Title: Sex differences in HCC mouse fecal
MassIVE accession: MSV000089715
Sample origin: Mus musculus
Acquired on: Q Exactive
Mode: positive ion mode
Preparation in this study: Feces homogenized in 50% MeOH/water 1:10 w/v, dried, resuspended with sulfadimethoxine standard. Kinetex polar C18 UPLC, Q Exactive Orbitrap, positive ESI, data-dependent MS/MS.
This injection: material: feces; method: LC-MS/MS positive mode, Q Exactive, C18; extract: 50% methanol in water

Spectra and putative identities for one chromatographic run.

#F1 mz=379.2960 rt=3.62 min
81.0702 | 9 <C6H9+> / 147.0806 | 10 <C10H11O+> / 151.0756 | 7 <C9H11O2+> / 163.0756 | 8 <C10H11O2+> / 175.0757 | 10 <C11H11O2+> / 175.1119 | 5 <C12H15O+> / 227.1799 | 7 / 245.1904 | 13 <C17H25O+> / 255.1745 | 7 / 273.1853 | 11 / 290.2119 | 11 <C18H28NO2+ (loss of C4H11NO)> / 344.2590 | 46 <C22H34NO2+ (loss of H2O + NH3)> / 361.2855 | 100 <C22H37N2O2+ (loss of H2O)> / 379.2960 | 26 <C22H39N2O3+ precursor>
Ion C22H39N2O3+, likely [M+H]+ of C22H38N2O3; structure open.

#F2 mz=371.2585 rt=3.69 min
81.0702 | 9 <C6H9+> / 93.0700 | 11 <C7H9+> / 95.0857 | 17 <C7H11+> / 105.0696 | 8 <C8H9+> / 107.0858 | 11 <C8H11+> / 119.0858 | 9 <C9H11+> / 121.1015 | 7 <C9H13+> / 123.0809 | 8 <C8H11O+> / 133.1014 | 11 <C10H13+> / 145.1013 | 17 <C11H13+> / 147.1171 | 7 <C11H15+> / 157.1017 | 14 <C12H13+> / 159.1171 | 14 <C12H15+> / 163.1127 | 6 <C11H15O+> / 169.1019 | 6 <C13H13+> / 173.1328 | 6 <C13H17+> / 183.1173 | 9 <C14H15+> / 187.1474 | 7 / 197.1320 | 8 <C15H17+> / 199.1486 | 9 <C15H19+> / 209.1331 | 9 <C16H17+> / 211.1485 | 25 <C16H19+> / 223.1484 | 9 <C17H19+> / 225.1649 | 9 <C17H21+> / 227.1434 | 10 <C16H19O+> / 229.1592 | 28 <C16H21O+> / 235.1486 | 6 / 243.1749 | 11 <C17H23O+> / 245.1547 | 7 <C16H21O2+> / 259.1705 | 7 <C17H23O2+> / 265.1955 | 6 <C20H25+> / 317.2271 | 16 <C24H29+ (loss of 3 H2O)> / 335.2375 | 40 <C24H31O+ (loss of 2 H2O)> / 353.2074 | 7 / 353.2483 | 95 <C24H33O2+ (loss of H2O)> / 371.2589 | 100 <C24H35O3+ precursor>
Composition C24H35O3+; not identified further.

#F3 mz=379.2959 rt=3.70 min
81.0702 | 9 <C6H9+> / 95.0857 | 4 <C7H11+> / 109.1012 | 5 <C8H13+> / 147.0807 | 8 <C10H11O+> / 151.0754 | 5 <C9H11O2+> / 163.0755 | 7 <C10H11O2+> / 175.0757 | 8 <C11H11O2+> / 227.1799 | 7 / 245.1904 | 13 <C17H25O+> / 255.1746 | 7 / 273.1853 | 11 / 290.2116 | 10 <C18H28NO2+ (loss of C4H11NO)> / 344.2591 | 45 <C22H34NO2+ (loss of H2O + NH3)> / 361.2855 | 100 <C22H37N2O2+ (loss of H2O)> / 362.2689 | 4 <C22H36NO3+ (loss of NH3)> / 379.2956 | 46 <C22H39N2O3+ precursor>
Ion C22H39N2O3+, likely [M+H]+ of C22H38N2O3; structure open.

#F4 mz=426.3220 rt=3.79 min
81.0702 | 12 <C6H9+> / 85.1014 | 8 <C6H13+> / 95.0857 | 13 <C7H11+> / 137.1327 | 5 <C10H17+> / 155.1433 | 30 <C10H19O+> / 173.1539 | 6 <C10H21O2+> / 229.1802 | 100 <C13H25O3+> / 247.1910 | 11 <C13H27O4+> / 426.3223 | 4 <C24H44NO5+ precursor>
Best ion formula, uncertain: C24H44NO5+.

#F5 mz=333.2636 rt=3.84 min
81.0702 | 39 <C6H9+> / 83.0859 | 7 <C6H11+> / 85.1015 | 11 <C6H13+> / 91.0544 | 5 <C7H7+> / 93.0702 | 8 <C7H9+> / 95.0857 | 39 <C7H11+> / 97.1014 | 7 <C7H13+> / 107.0859 | 8 <C8H11+> / 109.1015 | 19 <C8H13+> / 113.0964 | 12 <C7H13O+> / 121.1015 | 10 <C9H13+> / 123.1170 | 21 <C9H15+> / 131.0858 | 5 <C10H11+> / 133.1008 | 12 <C10H13+> / 135.1170 | 10 <C10H15+> / 137.1322 | 10 <C10H17+> / 139.1122 | 5 <C9H15O+> / 141.1274 | 4 <C9H17O+> / 147.1171 | 6 <C11H15+> / 149.0957 | 5 <C10H13O+> / 149.1328 | 16 <C11H17+> / 151.1121 | 5 <C10H15O+> / 151.1485 | 5 <C11H19+> / 159.1169 | 4 <C12H15+> / 161.1336 | 4 <C12H17+> / 163.1483 | 6 <C12H19+> / 173.1328 | 11 <C13H17+> / 177.1283 | 4 <C12H17O+> / 195.1380 | 9 / 243.2118 | 11 <C18H27+ (loss of H10O5)> / 261.2214 | 18 <C18H29O+ (loss of H8O4)> / 279.2322 | 100 <C18H31O2+ (loss of 3 H2O)> / 297.2418 | 10 <C18H33O3+ (loss of 2 H2O)>
Ion C18H37O5+, likely [M+H]+ of C18H36O5; structure open. Likely class: Fatty Acyls.

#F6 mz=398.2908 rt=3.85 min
253.1955 | 39 <C19H25+> / 309.2217 | 6 <C22H29O+ (loss of H11NO4)> / 327.2325 | 100 <C22H31O2+ (loss of H9NO3)> / 345.2431 | 36 <C22H33O3+ (loss of 2 H2O + NH3)> / 363.2537 | 4 <C22H35O4+ (loss of H2O + NH3)>
Ion C22H40NO5+, likely [M+NH4]+ of C22H36O5; structure open.
Possible structures for C22H36O5 [M+NH4]+ (probability): 0.40 Bisnorcholic acid, CC(C(=O)O)C1CCC2C3C(O)CC4CC(O)CCC4(C)C3CC(O)C12C; 0.08 Dinoravicholic acid, CC(C(=O)O)C1C(O)CC2C3C(O)CC4CC(O)CCC4(C)C3CCC21C; 0.05 Dinorhyocholic acid, CC(C(=O)O)C1CCC2C3C(O)C(O)C4CC(O)CCC4(C)C3CCC12C; 0.47 none of these

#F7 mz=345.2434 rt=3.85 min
143.0858 | 4 <C11H11+> / 145.1016 | 7 <C11H13+> / 159.1173 | 8 <C12H15+> / 171.1174 | 6 <C13H15+> / 173.1324 | 4 <C13H17+> / 185.1334 | 4 <C14H17+> / 217.1223 | 4 <C14H17O2+> / 239.1804 | 5 <C18H23+> / 245.1550 | 4 <C16H21O2+> / 251.1791 | 4 <C19H23+ (loss of C3H10O3)> / 253.1953 | 66 <C19H25+ (loss of C3H8O3)> / 254.2038 | 6 / 281.2278 | 6 <C21H29+ (loss of CH2O2 + H2O)> / 309.2227 | 5 <C22H29O+ (loss of 2 H2O)> / 327.2325 | 100 <C22H31O2+ (loss of H2O)> / 345.2461 | 10 <C22H33O3+ precursor>
Composition C22H33O3+; not identified further.

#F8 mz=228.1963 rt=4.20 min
79.0546 | 5 <C6H7+> / 81.0702 | 37 <C6H9+> / 83.0858 | 37 <C6H11+> / 85.0651 | 7 <C5H9O+> / 91.0545 | 5 <C7H7+> / 93.0701 | 13 <C7H9+> / 95.0857 | 100 <C7H11+> / 97.0649 | 8 <C6H9O+> / 97.1014 | 28 <C7H13+> / 105.0702 | 5 <C8H9+> / 107.0856 | 8 <C8H11+> / 109.1014 | 66 <C8H13+> / 111.0806 | 12 <C7H11O+> / 119.0858 | 19 <C9H11+> / 121.1012 | 9 <C9H13+> / 123.1170 | 7 <C9H15+> / 133.1013 | 27 <C10H13+ (loss of C3H13NO2)> / 135.1169 | 9 <C10H15+ (loss of C3H11NO2)> / 137.0963 | 11 / 147.1169 | 13 <C11H15+ (loss of C2H11NO2)> / 149.1329 | 8 <C11H17+ (loss of C2H9NO2)> / 151.1121 | 4 <C10H15O+ (loss of C3H11NO)> / 151.1484 | 11 <C11H19+ (loss of C2H7NO2)> / 175.1485 | 84 <C13H19+ (loss of 2 H2O + NH3)> / 184.0999 | 4 / 185.1031 | 14 / 193.1591 | 33 <C13H21O+ (loss of H2O + NH3)> / 211.1696 | 13 <C13H23O2+ (loss of NH3)> / 228.1967 | 16 <C13H26NO2+ precursor>
Composition C13H26NO2+; not identified further. Likely class: Fatty Acyls.

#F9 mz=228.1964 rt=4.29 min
79.0544 | 5 <C6H7+> / 81.0701 | 40 <C6H9+> / 83.0858 | 39 <C6H11+> / 85.0651 | 5 <C5H9O+> / 90.9768 | 6 / 91.0544 | 6 <C7H7+> / 93.0700 | 13 <C7H9+> / 95.0857 | 100 <C7H11+> / 97.0649 | 7 <C6H9O+> / 97.1013 | 26 <C7H13+> / 99.0804 | 4 <C6H11O+> / 105.0699 | 10 <C8H9+> / 107.0856 | 7 <C8H11+> / 109.1014 | 62 <C8H13+> / 111.0806 | 11 <C7H11O+> / 111.1168 | 4 <C8H15+> / 119.0858 | 15 <C9H11+> / 121.1014 | 9 <C9H13+> / 123.0805 | 7 <C8H11O+> / 123.1170 | 6 <C9H15+> / 133.1013 | 24 <C10H13+ (loss of C3H13NO2)> / 135.1169 | 8 <C10H15+ (loss of C3H11NO2)> / 137.0965 | 6 / 147.1166 | 13 <C11H15+ (loss of C2H11NO2)> / 149.1331 | 7 <C11H17+ (loss of C2H9NO2)> / 151.1491 | 13 <C11H19+ (loss of C2H7NO2)> / 163.9408 | 4 / 175.1484 | 81 <C13H19+ (loss of 2 H2O + NH3)> / 184.0997 | 6 / 185.1033 | 24 / 193.1591 | 36 <C13H21O+ (loss of H2O + NH3)> / 211.1697 | 12 <C13H23O2+ (loss of NH3)> / 228.1963 | 19 <C13H26NO2+ precursor>
Composition C13H26NO2+; not identified further.

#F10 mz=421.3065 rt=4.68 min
81.0701 | 9 <C6H9+> / 114.0915 | 28 <C6H12NO+> / 129.0699 | 4 <C10H9+> / 131.1181 | 16 <C6H15N2O+> / 147.0806 | 14 <C10H11O+> / 151.0756 | 6 <C9H11O2+> / 157.1005 | 5 <C12H13+> / 163.0754 | 9 <C10H11O2+> / 175.0757 | 12 <C11H11O2+> / 175.1116 | 7 <C12H15O+> / 185.0962 | 5 <C13H13O+> / 227.1806 | 5 <C17H23+> / 245.1906 | 12 <C17H25O+> / 255.1743 | 11 / 273.1854 | 14 <C18H25O2+> / 344.2588 | 15 <C22H34NO2+ (loss of C2H7NO2)> / 361.2853 | 5 <C22H37N2O2+ (loss of C2H4O2)> / 403.2961 | 100 <C24H39N2O3+ (loss of H2O)>
Ion C24H41N2O4+, likely [M+H]+ of C24H40N2O4; structure open.

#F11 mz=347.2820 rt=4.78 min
81.0702 | 62 <C6H9+> / 83.0862 | 10 <C6H11+> / 85.1014 | 21 <C6H13+> / 93.0703 | 13 <C7H9+> / 95.0857 | 54 <C7H11+> / 97.1015 | 8 <C7H13+> / 99.0807 | 8 <C6H11O+> / 105.0705 | 8 <C8H9+> / 107.0860 | 12 <C8H11+> / 109.1014 | 34 <C8H13+> / 113.0963 | 18 <C7H13O+> / 121.1015 | 20 <C9H13+> / 123.1170 | 21 <C9H15+> / 131.0864 | 8 <C10H11+> / 133.1012 | 19 <C10H13+> / 135.1171 | 20 <C10H15+> / 137.1324 | 16 <C10H17+> / 145.1020 | 7 <C11H13+> / 147.1170 | 18 <C11H15+> / 149.0965 | 7 <C10H13O+> / 149.1329 | 17 <C11H17+> / 151.1128 | 7 <C10H15O+> / 151.1493 | 10 <C11H19+> / 159.1174 | 13 <C12H15+> / 161.1329 | 11 <C12H17+> / 163.1488 | 8 <C12H19+> / 173.1330 | 21 <C13H17+> / 177.1276 | 8 <C12H17O+> / 243.2112 | 23 <C18H27+> / 255.2103 | 16 / 261.2217 | 31 <C18H29O+ (loss of CH10O4)> / 279.2323 | 100 <C18H31O2+ (loss of CH8O3)> / 293.2484 | 42 <C19H33O2+ (loss of 3 H2O)> / 294.2153 | 13 / 311.2605 | 22 / 329.2485 | 16
Ion C19H39O5+, likely [M+H]+ of C19H38O5; structure open.
Possible structures for C19H38O5 [M+H]+ (probability): 0.04 methyl 9,10,18-trihydroxyoctadecanoate, COC(=O)CCCCCCCC(O)C(O)CCCCCCCCO; 0.04 9,18-dihydroxy-10-methoxyoctadecanoic acid, COC(CCCCCCCCO)C(O)CCCCCCCC(=O)O; 0.04 10,18-dihydroxy-9-methoxyoctadecanoic acid, COC(CCCCCCCC(=O)O)C(O)CCCCCCCCO; 0.88 none of these

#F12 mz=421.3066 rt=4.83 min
81.0700 | 10 <C6H9+> / 109.1016 | 5 <C8H13+> / 114.0916 | 33 <C6H12NO+> / 123.1173 | 5 <C9H15+> / 129.0704 | 6 <C10H9+> / 131.1180 | 19 <C6H15N2O+> / 147.0808 | 14 <C10H11O+> / 151.0761 | 7 <C9H11O2+> / 157.1010 | 5 <C12H13+> / 163.0758 | 12 <C10H11O2+> / 175.0758 | 13 <C11H11O2+> / 175.1118 | 6 <C12H15O+> / 185.0968 | 4 <C13H13O+> / 203.1071 | 4 <C13H15O2+> / 227.1794 | 8 <C17H23+> / 245.1899 | 12 <C17H25O+> / 255.1750 | 11 / 273.1856 | 17 <C18H25O2+> / 344.2591 | 20 <C22H34NO2+ (loss of C2H7NO2)> / 361.2867 | 6 <C22H37N2O2+ (loss of C2H4O2)> / 403.2962 | 100 <C24H39N2O3+ (loss of H2O)>
Ion C24H41N2O4+, likely [M+H]+ of C24H40N2O4; structure open.

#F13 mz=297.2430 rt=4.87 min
79.0544 | 16 <C6H7+> / 81.0702 | 92 <C6H9+> / 83.0858 | 14 <C6H11+> / 85.0650 | 11 <C5H9O+> / 93.0700 | 23 <C7H9+> / 95.0857 | 100 <C7H11+> / 97.0652 | 6 <C6H9O+> / 97.1014 | 14 <C7H13+> / 105.0700 | 7 <C8H9+> / 107.0858 | 25 <C8H11+> / 109.1014 | 71 <C8H13+> / 119.0859 | 14 <C9H11+> / 121.1013 | 31 <C9H13+> / 123.1170 | 30 <C9H15+> / 125.0958 | 6 <C8H13O+> / 131.0855 | 8 <C10H11+> / 133.1014 | 19 <C10H13+> / 135.1170 | 22 <C10H15+> / 137.0964 | 6 <C9H13O+> / 137.1327 | 13 <C10H17+> / 145.1012 | 8 <C11H13+> / 147.1170 | 17 <C11H15+> / 149.1328 | 14 <C11H17+> / 159.1168 | 6 <C12H15+> / 161.1325 | 19 <C12H17+> / 165.1276 | 9 <C11H17O+> / 173.1329 | 8 / 175.1485 | 6 / 179.1435 | 8 <C12H19O+> / 187.1488 | 8 / 232.9280 | 11 / 243.2111 | 18 <C18H27+ (loss of 3 H2O)> / 250.9390 | 6 / 261.2221 | 33 <C18H29O+ (loss of 2 H2O)> / 279.2323 | 83 <C18H31O2+ (loss of H2O)> / 297.2429 | 23 <C18H33O3+ precursor>
Composition C18H33O3+; not identified further.

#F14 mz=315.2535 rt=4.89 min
79.0545 | 12 <C6H7+> / 81.0702 | 99 <C6H9+> / 83.0858 | 14 <C6H11+> / 85.0650 | 11 <C5H9O+> / 91.0543 | 8 <C7H7+> / 93.0701 | 20 <C7H9+> / 95.0857 | 100 <C7H11+> / 97.0650 | 6 <C6H9O+> / 97.1014 | 13 <C7H13+> / 105.0701 | 9 <C8H9+> / 107.0857 | 19 <C8H11+> / 109.1014 | 61 <C8H13+> / 119.0857 | 14 <C9H11+> / 121.1014 | 30 <C9H13+> / 123.1170 | 36 <C9H15+> / 131.0857 | 10 <C10H11+> / 133.1013 | 16 <C10H13+> / 135.1170 | 24 <C10H15+> / 137.1327 | 15 <C10H17+> / 145.1014 | 10 <C11H13+> / 147.1170 | 21 <C11H15+> / 149.1328 | 11 <C11H17+> / 151.1120 | 5 <C10H15O+> / 155.1069 | 7 <C9H15O2+> / 159.1171 | 7 <C12H15+> / 161.1327 | 22 <C12H17+> / 163.1483 | 5 <C12H19+> / 165.1275 | 8 <C11H17O+> / 173.1174 | 9 <C9H17O3+> / 173.1329 | 10 <C13H17+> / 179.1433 | 9 / 187.1484 | 8 / 243.2112 | 17 <C18H27+ (loss of H8O4)> / 261.2217 | 36 <C18H29O+ (loss of 3 H2O)> / 279.2324 | 80 <C18H31O2+ (loss of 2 H2O)> / 297.2428 | 15 <C18H33O3+ (loss of H2O)>
Ion C18H35O4+, likely [M+H]+ of C18H34O4; structure open.
Possible structures for C18H34O4 [M+H]+ (probability): 0.10 18-hydroxy-(9,10)-epoxy-octadecanoate, O=C(O)CCCCCCCC1OC1CCCCCCCCO; 0.90 none of these

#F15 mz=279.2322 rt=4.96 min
79.0547 | 12 <C6H7+> / 80.9481 | 17 / 81.0702 | 100 <C6H9+> / 83.0858 | 15 <C6H11+> / 90.9768 | 7 / 91.0542 | 7 <C7H7+> / 93.0699 | 18 <C7H9+> / 95.0857 | 96 <C7H11+> / 97.0649 | 10 <C6H9O+> / 97.1014 | 14 <C7H13+> / 105.0705 | 7 <C8H9+> / 107.0859 | 15 <C8H11+> / 109.1014 | 60 <C8H13+> / 111.0807 | 6 <C7H11O+> / 119.0858 | 15 <C9H11+> / 121.1013 | 30 <C9H13+> / 123.1169 | 26 <C9H15+> / 133.1015 | 14 <C10H13+> / 135.1171 | 27 <C10H15+> / 137.0961 | 6 <C9H13O+> / 137.1322 | 14 <C10H17+> / 145.1012 | 12 <C11H13+> / 147.1169 | 17 <C11H15+> / 149.0235 | 20 / 149.1327 | 9 <C11H17+> / 151.1485 | 6 <C11H19+> / 159.1167 | 9 / 161.1330 | 22 <C12H17+> / 165.1270 | 7 <C11H17O+> / 175.1485 | 7 <C13H19+> / 179.1439 | 9 <C12H19O+> / 187.1490 | 6 / 191.1419 | 7 / 243.2116 | 15 <C18H27+ (loss of 2 H2O)> / 261.2218 | 34 <C18H29O+ (loss of H2O)> / 279.2325 | 91 <C18H31O2+ precursor>
Composition C18H31O2+; not identified further. Likely class: Fatty Acyls. May be an in-source fragment.

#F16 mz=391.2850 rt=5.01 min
145.1013 | 16 <C11H13+> / 149.0236 | 100 <C8H5O3+> / 149.1328 | 5 <C11H17+> / 167.0342 | 9 <C8H7O4+> / 215.1792 | 4 <C16H23+> / 309.2581 | 35 <C23H33+ (loss of CH6O4)> / 337.2535 | 7 <C24H33O+ (loss of 3 H2O)> / 355.2634 | 18 <C24H35O2+ (loss of 2 H2O)> / 373.2738 | 9 <C24H37O3+ (loss of H2O)>
Tentative: 12-Ketolithocholic acid (C24H38O4, [M+H]+), CC(CCC(=O)O)C1CCC2C3CCC4CC(O)CCC4(C)C3CC(=O)C12C, or a close isomer.

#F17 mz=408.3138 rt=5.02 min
95.0857 | 4 / 107.0857 | 4 <C8H11+> / 145.1013 | 30 / 147.1169 | 5 / 149.1327 | 12 / 199.1487 | 7 / 201.1640 | 8 / 213.1641 | 6 / 215.1803 | 9 / 227.1796 | 4 / 245.1542 | 5 / 255.1737 | 5 / 309.2582 | 100 <C23H33+ (loss of CH9NO4)> / 319.2418 | 8 / 327.2695 | 4 / 337.2530 | 29 <C24H33O+ (loss of H9NO3)> / 355.2636 | 82 <C24H35O2+ (loss of 2 H2O + NH3)> / 373.2744 | 76 <C24H37O3+ (loss of H2O + NH3)> / 391.2848 | 22 <C24H39O4+ (loss of NH3)>
Level 3: C24H38O4 | [M+NH4]+ | 12-Ketolithocholic acid or isomer | CC(CCC(=O)O)C1CCC2C3CCC4CC(O)CCC4(C)C3CC(=O)C12C

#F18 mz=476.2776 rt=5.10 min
79.0545 | 7 <C6H7+> / 81.0701 | 14 <C6H9+> / 93.0702 | 10 <C7H9+> / 95.0857 | 15 <C7H11+> / 107.0855 | 6 <C8H11+> / 109.1012 | 6 <C8H13+> / 119.0856 | 8 <C9H11+> / 121.1013 | 6 <C9H13+> / 304.2643 | 8 <C20H34NO+> / 335.2585 | 100 <C21H35O3+> / 435.2479 | 8
Fragments are those of a lysophosphatidylethanolamine. Mass fits LPE 18:3, C23H42NO7P, as [M+H]+.
